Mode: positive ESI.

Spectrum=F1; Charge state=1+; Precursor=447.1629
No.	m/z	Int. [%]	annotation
1	91.0549	2
2	93.0705	2
3	121.0651	8	C8H9O+
4	266.1024	2
5	267.1063	3
6	295.0786	2
7	383.1108	4
8	387.1418	18	C19H24NaO7+ loss of C2H4O2
9	415.1367	53	C20H24NaO8+ loss of CH4O
10	447.1628	100	C21H28NaO9+ precursor
Assignment: Ion C21H28NaO9+, likely [M+Na]+ of C21H28O9; structure open. Collision energy 27.5.

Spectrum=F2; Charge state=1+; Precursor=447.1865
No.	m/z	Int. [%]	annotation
1	57.0344	9	C3H5O+
2	69.0343	7	C4H5O+
3	71.0500	34	C4H7O+
4	75.0449	9	C3H7O2+
5	83.0499	7	C5H7O+
6	85.0291	100	C4H5O2+
7	97.0290	9	C5H5O2+
8	121.0654	9	C8H9O+
9	127.0392	7	C6H7O3+
10	129.0549	34	C6H9O3+
11	145.0505	6	C6H9O4+
12	145.0648	7	C10H9O+
13	147.0654	22	C6H11O4+
14	159.0808	6	C11H11O+
15	163.0391	12	C9H7O3+
16	187.0756	17	C12H11O2+
17	205.0862	12	C12H13O3+
18	447.1813	9
Assignment: Ion C20H31O11+, likely [M+H]+ of C20H30O11; structure open. Collision energy 27.5.

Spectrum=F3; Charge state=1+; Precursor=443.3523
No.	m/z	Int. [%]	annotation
1	67.0552	6	C5H7+
2	69.0707	7	C5H9+
3	81.0706	24	C6H9+
4	93.0704	4	C7H9+
5	95.0862	13	C7H11+
6	107.0859	6	C8H11+
7	109.1017	10	C8H13+
8	119.0861	5	C9H11+
9	121.1018	5	C9H13+
10	137.0964	8	C9H13O+
11	149.0963	12	C10H13O+
12	163.1120	6	C11H15O+
13	165.0913	100	C10H13O2+
14	177.0914	6	C11H13O2+
15	191.1068	5	C12H15O2+
16	205.1225	17	C13H17O2+
17	425.3379	6
18	443.3470	27
Assignment: Composition C29H47O3+; not identified further. Likely class: Prenol lipids. Collision energy 27.5.

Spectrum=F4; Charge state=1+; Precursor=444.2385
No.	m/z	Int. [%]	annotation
1	55.0552	8	C4H7+
2	71.0501	6	C4H7O+
3	91.0547	7	C7H7+
4	93.0706	9	C7H9+
5	99.0811	4
6	103.0546	6	C8H7+
7	121.0652	68	C8H9O+
8	150.0549	4	C8H8NO2+
9	152.0708	5	C8H10NO2+
10	164.0708	15	C9H10NO2+
11	166.0867	3
12	250.1440	100	C14H20NO3+
13	264.1596	60	C15H22NO3+
14	292.1545	40	C16H22NO4+
15	324.1804	4	C17H26NO5+
16	370.2014	57	C22H28NO4+ loss of C3H6O2
17	412.2127	11	C24H30NO5+ loss of CH4O
Assignment: Ion C25H34NO6+, likely [M+H]+ of C25H33NO6; structure open. Collision energy 27.5.
Chance of each structure for C25H33NO6 [M+H]+: COC(=O)CC(c1c(O)cc(C)n(CCc2ccc(O)cc2)c1=O)C1CCOC(C)(C)C1 (in silico) 0.11; not listed 0.89

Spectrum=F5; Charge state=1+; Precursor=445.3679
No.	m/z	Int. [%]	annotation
1	55.0551	10	C4H7+
2	57.0708	6	C4H9+
3	67.0550	5	C5H7+
4	69.0707	16	C5H9+
5	81.0707	7	C6H9+
6	83.0862	10	C6H11+
7	95.0862	6	C7H11+
8	97.1016	5	C7H13+
9	109.1016	6	C8H13+
10	137.0964	7	C9H13O+
11	149.0963	8	C10H13O+
12	163.1119	6
13	165.0912	100	C10H13O2+
14	177.0913	6
15	191.1070	5
16	203.1065	5
17	205.1225	10
18	427.3581	14
Assignment: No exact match. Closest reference: alpha-TOCHOPHERYL ACETATE, CC(=O)Oc1c(C)c(C)c2c(c1C)CCC(C)(CCCC(C)CCCC(C)CCCC(C)C)O2 ([M+H]+ 473.3989), shifted by -28.0313 (-C2H4). That gives C29H48O3 ([M+H]+). The formula is firmer than the structure. Collision energy 27.5.

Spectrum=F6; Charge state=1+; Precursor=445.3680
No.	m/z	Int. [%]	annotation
1	81.0706	15	C6H9+
2	93.0705	18	C7H9+
3	95.0861	26	C7H11+
4	107.0860	35	C8H11+
5	109.1016	15	C8H13+
6	119.0859	18	C9H11+
7	121.1015	24	C9H13+
8	135.1170	21	C10H15+
9	159.1169	15	C12H15+
10	163.1483	24	C12H19+
11	181.1589	19
12	201.1640	29	C15H21+
13	203.1796	24	C15H23+
14	219.1747	33	C15H23O+
15	237.1850	20	C15H25O2+
16	409.3467	100	C29H45O+ loss of 2 H2O
17	427.3580	22	C29H47O2+ loss of H2O
18	445.3680	18	C29H49O3+ precursor
Assignment: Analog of Allobetulin (CC1(C)CCC23CCC4(C)C(CCC5C6(C)CCC(O)C(C)(C)C6CCC54C)C2C1OC3); mass difference +1.9793, +O -CH2. Likely C29H48O3, observed as [M+H]+. Treat the relationship as a lead only. Collision energy 27.5.

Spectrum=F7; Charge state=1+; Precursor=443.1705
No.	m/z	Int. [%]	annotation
1	91.0549	10	C7H7+
2	105.0704	13	C8H9+
3	119.0860	9	C9H11+
4	151.0754	17	C9H11O2+
5	153.0549	9	C8H9O3+
6	159.0807	10	C11H11O+
7	161.0601	12	C10H9O2+
8	167.0705	88	C9H11O3+
9	175.0756	38	C11H11O2+
10	187.0759	21	C12H11O2+
11	199.0755	9	C13H11O2+
12	219.0807	10	C16H11O+
13	239.0914	16	C12H15O5+
14	265.0867	8	C17H13O3+
15	319.0971	9
16	339.1230	100	C20H19O5+
17	340.1301	12
18	351.1232	19	C21H19O5+ loss of C3H8O3
Assignment: Ion C24H27O8+, likely [M+H]+ of C24H26O8; structure open. Collision energy 27.5.

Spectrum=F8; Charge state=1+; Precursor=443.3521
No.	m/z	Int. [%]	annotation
1	69.0707	27	C5H9+
2	81.0706	59	C6H9+
3	93.0704	46	C7H9+
4	95.0861	100	C7H11+
5	105.0703	45	C8H9+
6	107.0860	86	C8H11+
7	109.1016	53	C8H13+
8	119.0859	46	C9H11+
9	121.1015	80	C9H13+
10	133.1013	49	C10H13+
11	135.1170	37	C10H15+
12	145.1011	33	C11H13+
13	147.1169	30	C11H15+
14	149.1328	30	C11H17+
15	159.1170	37	C12H15+
16	187.1483	31	C14H19+
17	201.1643	31	C15H21+
18	425.3404	78
Assignment: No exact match. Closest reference: Protopanaxatriol, CC(C)=CCCC(C)(O)C1CCC2(C)C1C(O)CC1C3(C)CCC(O)C(C)(C)C3C(O)CC12C ([M+H-2H2O]+ 441.3727), shifted by +1.9793 (+O -CH2). Ion formula C29H47O3+. The formula is firmer than the structure. Collision energy 27.5.

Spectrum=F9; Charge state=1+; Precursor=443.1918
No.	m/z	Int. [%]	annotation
1	85.0289	9	C4H5O2+
2	105.0703	9	C8H9+
3	119.0858	9	C9H11+
4	121.0654	9	C8H9O+
5	135.0806	100	C9H11O+
6	137.0600	12	C8H9O2+
7	159.0809	10	C11H11O+
8	159.1169	15	C12H15+
9	172.0880	8
10	173.0962	20	C12H13O+
11	187.1119	47	C13H15O+
12	199.1112	13
13	203.1068	13	C13H15O2+
14	215.1068	29	C14H15O2+
15	227.1060	8
16	233.1174	54	C14H17O3+
17	245.1177	35	C15H17O3+
18	263.1283	40	C15H19O4+
Assignment: Ion C21H31O10+, likely [M+H]+ of C21H30O10; structure open. Likely class: Prenol lipids. Collision energy 27.5.
Chance of each structure for C21H30O10 [M+H]+: CC(C=CC1(O)C(C)=CC(=O)CC1(C)COC1OC(CO)C(O)C(O)C1O)=CC(=O)O 0.09; CC(C=CC1(O)C(COC2OC(CO)C(O)C(O)C2O)=CC(=O)CC1(C)C)=CC(=O)O 0.08; not listed 0.83

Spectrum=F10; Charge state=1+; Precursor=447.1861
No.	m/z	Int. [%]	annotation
1	57.0344	11	C3H5O+
2	69.0344	9	C4H5O+
3	71.0499	31	C4H7O+
4	73.0291	5	C3H5O2+
5	75.0449	10	C3H7O2+
6	83.0500	7	C5H7O+
7	85.0291	100	C4H5O2+
8	97.0289	9	C5H5O2+
9	121.0651	13	C8H9O+
10	127.0396	9	C6H7O3+
11	129.0549	33	C6H9O3+
12	145.0650	9	C10H9O+
13	147.0653	23	C6H11O4+
14	159.0805	6	C11H11O+
15	163.0754	6	C10H11O2+
16	187.0755	20	C12H11O2+
17	205.0864	16	C12H13O3+
18	229.0861	5	C14H13O3+
Assignment: Ion C20H31O11+, likely [M+H]+ of C20H30O11; structure open. Collision energy 27.5.

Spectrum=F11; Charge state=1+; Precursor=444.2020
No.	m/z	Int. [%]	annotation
1	59.0501	5	C3H7O+
2	121.0652	13	C8H9O+
3	150.0552	5	C8H8NO2+
4	164.0708	65	C9H10NO2+
5	250.1076	6	C13H16NO4+
6	264.1233	100	C14H18NO4+
7	370.1653	11	C21H24NO5+ loss of C3H6O2
Assignment: Ion formula probably C24H30NO7+. Collision energy 27.5.

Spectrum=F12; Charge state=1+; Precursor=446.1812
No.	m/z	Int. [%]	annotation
1	121.0651	15	C8H9O+
2	180.0657	29	C9H10NO3+
3	210.0761	7	C10H12NO4+
4	224.0918	100	C11H14NO4+
5	252.0864	4	C12H14NO5+
6	266.1024	100	C13H16NO5+
7	372.1447	12	C20H22NO6+ loss of C3H6O2
Assignment: Ion formula probably C23H28NO8+. Collision energy 27.5.

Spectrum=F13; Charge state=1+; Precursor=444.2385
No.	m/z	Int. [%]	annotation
1	55.0551	11	C4H7+
2	121.0651	9	C8H9O+
3	164.0707	33	C9H10NO2+
4	250.1439	9	C14H20NO3+
5	264.1594	100	C15H22NO3+
6	370.2012	11	C22H28NO4+ loss of C3H6O2
7	444.2378	4	C25H34NO6+ precursor
Assignment: Ion C25H34NO6+, likely [M+H]+ of C25H33NO6; structure open. Collision energy 27.5.
Chance of each structure for C25H33NO6 [M+H]+: COC(=O)CC(c1c(O)cc(C)n(CCc2ccc(O)cc2)c1=O)C1CCOC(C)(C)C1 (in silico) 0.11; not listed 0.89

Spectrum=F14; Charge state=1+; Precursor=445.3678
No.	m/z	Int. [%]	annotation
1	55.0551	29	C4H7+
2	57.0708	27	C4H9+
3	69.0707	37	C5H9+
4	71.0863	20	C5H11+
5	81.0706	22	C6H9+
6	83.0862	20	C6H11+
7	95.0862	23	C7H11+
8	107.0859	24	C8H11+
9	119.0862	18	C9H11+
10	135.0806	100	C9H11O+
11	167.0707	18	C9H11O3+
12	175.1120	18	C12H15O+
13	187.1120	18	C13H15O+
14	205.1225	49	C13H17O2+
15	299.2724	17
16	409.3464	19	C29H45O+ loss of 2 H2O
17	427.3571	74	C29H47O2+ loss of H2O
18	445.3675	47	C29H49O3+ precursor
Assignment: Composition C29H49O3+; not identified further. Collision energy 27.5.

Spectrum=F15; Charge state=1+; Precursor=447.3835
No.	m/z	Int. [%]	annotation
1	55.0551	9	C4H7+
2	57.0709	6	C4H9+
3	69.0706	4	C5H9+
4	71.0864	4	C5H11+
5	81.0706	3	C6H9+
6	83.0499	23	C5H7O+
7	93.0705	8	C7H9+
8	107.0862	3	C8H11+
9	111.0810	3	C7H11O+
10	121.0651	16	C8H9O+
11	127.0756	6	C7H11O2+
12	135.0806	6	C9H11O+
13	137.0963	4	C9H13O+
14	139.0755	39	C8H11O2+
15	153.0909	4	C9H13O2+
16	163.0754	8	C10H11O2+
17	181.0865	9	C10H13O3+
18	447.3836	100	C29H51O3+ precursor
Assignment: Composition C29H51O3+; not identified further. Collision energy 27.5.

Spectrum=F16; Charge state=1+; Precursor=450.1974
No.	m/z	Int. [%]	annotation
1	57.0344	20	C3H5O+
2	69.0343	70	C4H5O+
3	85.0291	67	C4H5O2+
4	87.0447	50	C4H7O2+
5	97.0290	63	C5H5O2+
6	115.0394	92	C5H7O3+
7	121.0652	44	C8H9O+
8	127.0392	13	C6H7O3+
9	133.0498	100	C5H9O4+
10	145.0498	18	C6H9O4+
11	145.0649	34	C10H9O+
12	150.0763	17	C5H12NO4+
13	163.0756	15	C10H11O2+
14	175.0755	14	C11H11O2+
15	187.0755	15	C12H11O2+
16	205.0862	15	C12H13O3+
17	217.0865	21	C13H13O3+
18	235.0963	11	C13H15O4+
Assignment: osmanthuside H, OCC1(O)COC(OCC2OC(OCCc3ccc(O)cc3)C(O)C(O)C2O)C1O or a close isomer (C19H28O11, [M+NH4]+). Collision energy 27.5.

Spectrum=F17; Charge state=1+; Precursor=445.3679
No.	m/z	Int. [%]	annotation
1	55.0552	40	C4H7+
2	57.0708	43	C4H9+
3	69.0707	62	C5H9+
4	71.0864	28	C5H11+
5	81.0706	25	C6H9+
6	83.0863	40	C6H11+
7	95.0861	25	C7H11+
8	97.1018	27	C7H13+
9	139.0754	25	C8H11O2+
10	149.0965	22	C10H13O+
11	165.0913	100	C10H13O2+
12	167.0705	29	C9H11O3+
13	171.1171	23	C13H15+
14	202.0990	30	C13H14O2+•
15	203.1068	25	C13H15O2+
16	231.1380	22	C15H19O2+
17	427.3573	50	C29H47O2+ loss of H2O
18	445.3685	46	C29H49O3+ precursor
Assignment: Composition C29H49O3+; not identified further. Likely class: Prenol lipids. Collision energy 27.5.

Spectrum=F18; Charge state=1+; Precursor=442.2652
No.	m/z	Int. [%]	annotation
1	55.0550	5
2	57.0344	27	C3H5O+
3	61.0293	12	C2H5O2+
4	69.0344	31	C4H5O+
5	73.0292	52	C3H5O2+
6	81.0342	6	C5H5O+
7	85.0291	100	C4H5O2+
8	93.0704	6
9	97.0291	53	C5H5O2+
10	109.0291	10	C6H5O2+
11	115.0394	38	C5H7O3+
12	121.0653	17
13	127.0393	30	C6H7O3+
14	133.0501	10	C5H9O4+
15	145.0497	64	C6H9O4+
16	163.0602	23	C6H11O5+
17	241.0709	5	C11H13O6+
18	259.0810	5
Assignment: C19H36O10, seen as [M+NH4]+. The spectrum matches 2-octoxy-6-[[(2S,3R,4S,5R)-3,4,5-trihydroxyoxan-2-yl]oxymethyl]oxane-3,4,5-triol, CCCCCCCCOC1OC(COC2OCC(O)C(O)C2O)C(O)C(O)C1O (MSI level 2). Regioisomers cannot be ruled out by MS2. Compound class: Lipids and lipid-like molecules > Fatty Acyls. Collision energy 27.5.

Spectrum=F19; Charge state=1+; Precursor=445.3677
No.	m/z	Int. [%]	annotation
1	81.0706	15	C6H9+
2	93.0704	19	C7H9+
3	95.0861	27	C7H11+
4	107.0860	36	C8H11+
5	109.1017	18	C8H13+
6	119.0858	18	C9H11+
7	121.1015	23	C9H13+
8	135.1170	23	C10H15+
9	159.1169	16	C12H15+
10	163.1482	24	C12H19+
11	181.1587	22
12	201.1638	31	C15H21+
13	203.1795	26	C15H23+
14	219.1745	35	C15H23O+
15	237.1850	19	C15H25O2+
16	409.3464	100	C29H45O+ loss of 2 H2O
17	427.3568	20	C29H47O2+ loss of H2O
18	445.3682	17	C29H49O3+ precursor
Assignment: Level 3: related to the [M+H]+ ion of Allobetulin, CC1(C)CCC23CCC4(C)C(CCC5C6(C)CCC(O)C(C)(C)C6CCC54C)C2C1OC3, with +O -CH2 (+1.9793 Da). That gives C29H48O3 ([M+H]+). The formula is firmer than the structure. Collision energy 27.5.

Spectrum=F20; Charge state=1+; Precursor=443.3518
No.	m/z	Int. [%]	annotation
1	81.0706	67	C6H9+
2	93.0705	75	C7H9+
3	95.0861	85	C7H11+
4	105.0704	85	C8H9+
5	107.0860	99	C8H11+
6	109.1017	54	C8H13+
7	119.0858	100	C9H11+
8	121.1015	67	C9H13+
9	131.0857	39	C10H11+
10	133.1014	69	C10H13+
11	135.1170	60	C10H15+
12	145.1013	46	C11H13+
13	147.1170	73	C11H15+
14	187.1483	39	C14H19+
15	189.1642	46	C14H21+
16	207.1746	45	C14H23O+
17	425.3442	52
18	443.3562	86	C29H47O3+ precursor
Assignment: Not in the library, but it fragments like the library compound (CC(=CCCC(C)C1CCC2(C)C3=CCC4C(C)(C)C(=O)CCC4(C)C3CCC12C)C(=O)O) offset by -12.0000 = -C. That gives C29H46O3 ([M+H]+). The formula is firmer than the structure. Collision energy 27.5.

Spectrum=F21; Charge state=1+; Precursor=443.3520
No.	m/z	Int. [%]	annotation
1	67.0550	27	C5H7+
2	81.0706	51	C6H9+
3	93.0704	50	C7H9+
4	95.0861	89	C7H11+
5	105.0703	50	C8H9+
6	107.0859	66	C8H11+
7	109.1015	43	C8H13+
8	119.0859	53	C9H11+
9	121.1015	60	C9H13+
10	133.1013	45	C10H13+
11	135.1169	52	C10H15+
12	145.1013	24	C11H13+
13	147.1169	31	C11H15+
14	159.1168	24	C12H15+
15	161.1324	25	C12H17+
16	191.1795	61	C14H23+
17	425.3406	64
18	443.3539	100	C29H47O3+ precursor
Assignment: Composition C29H47O3+; not identified further. Collision energy 27.5.

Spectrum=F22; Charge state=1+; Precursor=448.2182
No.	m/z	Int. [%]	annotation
1	83.0499	35	C5H7O+
2	93.0706	34	C7H9+
3	97.0654	34	C6H9O+
4	105.0705	42	C8H9+
5	109.0652	32	C7H9O+
6	121.0651	42	C8H9O+
7	125.0600	59	C7H9O2+
8	143.0705	55	C7H11O3+
9	145.1014	79	C11H13+
10	159.1171	38	C12H15+
11	163.1118	55	C11H15O+
12	173.0964	46	C12H13O+
13	187.1121	51	C13H15O+
14	205.1228	70	C13H17O2+
15	215.1069	91	C14H15O2+
16	233.1174	100	C14H17O3+
17	251.1280	92	C14H19O4+
18	269.1388	40	C14H21O5+
Assignment: Ion C20H34NO10+, likely [M+NH4]+ of C20H30O10; structure open. Collision energy 27.5.
Chance of each structure for C20H30O10 [M+NH4]+: CC(C=CC(=O)O)=CC=CCC(OC1OC(CO)C(O)C(O)C1O)C(C)CC(=O)O 0.41; not listed 0.59

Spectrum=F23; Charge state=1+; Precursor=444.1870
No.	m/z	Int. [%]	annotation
1	91.0549	19	C7H7+
2	119.0495	13	C8H7O+
3	137.0599	100	C8H9O2+
Assignment: Composition C20H30NO10+; not identified further. Likely class: Phenols. Collision energy 27.5.

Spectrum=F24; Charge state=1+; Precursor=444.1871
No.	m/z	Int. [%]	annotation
1	91.0549	20	C7H7+
2	119.0496	10	C8H7O+
3	137.0599	100	C8H9O2+
Assignment: Composition C20H30NO10+; not identified further. Likely class: Phenols. Collision energy 27.5.

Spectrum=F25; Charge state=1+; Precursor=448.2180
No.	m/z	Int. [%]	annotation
1	79.0550	11	C6H7+
2	83.0499	16	C5H7O+
3	93.0706	12	C7H9+
4	97.0653	14	C6H9O+
5	105.0703	19	C8H9+
6	121.0653	21	C8H9O+
7	125.0600	26	C7H9O2+
8	143.0704	26	C7H11O3+
9	145.1014	32	C11H13+
10	159.1173	10	C12H15+
11	163.1120	100	C11H15O+
12	173.0964	33	C12H13O+
13	187.1119	24	C13H15O+
14	191.1069	21	C12H15O2+
15	205.1223	19	C13H17O2+
16	215.1070	21	C14H15O2+
17	233.1174	66	C14H17O3+
18	251.1285	13	C14H19O4+
Assignment: Ion C20H34NO10+, likely [M+NH4]+ of C20H30O10; structure open. Collision energy 27.5.
Chance of each structure for C20H30O10 [M+NH4]+: CC(C=CC(=O)O)=CC=CCC(OC1OC(CO)C(O)C(O)C1O)C(C)CC(=O)O 0.41; not listed 0.59

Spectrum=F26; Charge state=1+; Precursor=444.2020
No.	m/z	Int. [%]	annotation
1	59.0500	4
2	121.0651	13	C8H9O+
3	150.0551	5	C8H8NO2+
4	164.0708	65	C9H10NO2+
5	250.1076	6	C13H16NO4+
6	264.1232	100	C14H18NO4+
7	370.1650	11	C21H24NO5+ loss of C3H6O2
Assignment: Ion formula probably C24H30NO7+. Collision energy 27.5.

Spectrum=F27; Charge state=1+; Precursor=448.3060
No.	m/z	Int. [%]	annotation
1	67.0549	3
2	91.0548	8	C7H7+
3	93.0705	9	C7H9+
4	97.0653	4
5	103.0548	8	C8H7+
6	105.0704	7	C8H9+
7	121.0651	100	C8H9O+
8	268.1340	4
Assignment: Composition C26H42NO5+; not identified further. Collision energy 27.5.

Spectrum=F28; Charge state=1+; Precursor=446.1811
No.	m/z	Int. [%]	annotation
1	87.0448	30	C4H7O2+
2	91.0549	8	C7H7+
3	93.0705	12	C7H9+
4	103.0547	10	C8H7+
5	121.0651	100	C8H9O+
6	138.0548	6	C7H8NO2+
7	152.0707	4	C8H10NO2+
8	166.0493	6	C8H8NO3+
9	180.0657	42	C9H10NO3+
10	188.0711	11	C11H10NO2+
11	224.0919	9	C11H14NO4+
12	252.0869	28	C12H14NO5+
13	266.1025	85	C13H16NO5+
14	294.0975	31	C14H16NO6+
15	372.1442	15	C20H22NO6+ loss of C3H6O2
16	414.1554	7	C22H24NO7+ loss of CH4O
Assignment: Ion C23H28NO8+, likely [M+H]+ of C23H27NO8; structure open. Collision energy 27.5.

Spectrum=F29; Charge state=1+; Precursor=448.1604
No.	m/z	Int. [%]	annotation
1	53.0396	2	C4H5+
2	91.0549	9	C7H7+
3	93.0705	14	C7H9+
4	103.0547	10	C8H7+
5	121.0652	55	C8H9O+
6	162.0553	6	C9H8NO2+
7	178.0499	5	C9H8NO3+
8	180.0656	14	C9H10NO3+
9	206.0814	6	C11H12NO3+
10	222.0762	20	C11H12NO4+
11	224.0920	28	C11H14NO4+
12	250.0712	8	C12H12NO5+
13	266.1024	6	C13H16NO5+
14	268.0817	15	C12H14NO6+
15	284.1131	13	C13H18NO6+
16	310.0923	23	C14H16NO7+
17	328.1026	10	C14H18NO8+
18	448.1606	100	C22H26NO9+ precursor
Assignment: Composition C22H26NO9+; not identified further. Collision energy 27.5.

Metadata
Study organism: Osmanthus fragrans
Mass spectrometer: Q Exactive
Dataset: Reference metabolome of Osmanthus fragrans, several tissues, redundant spectra removed
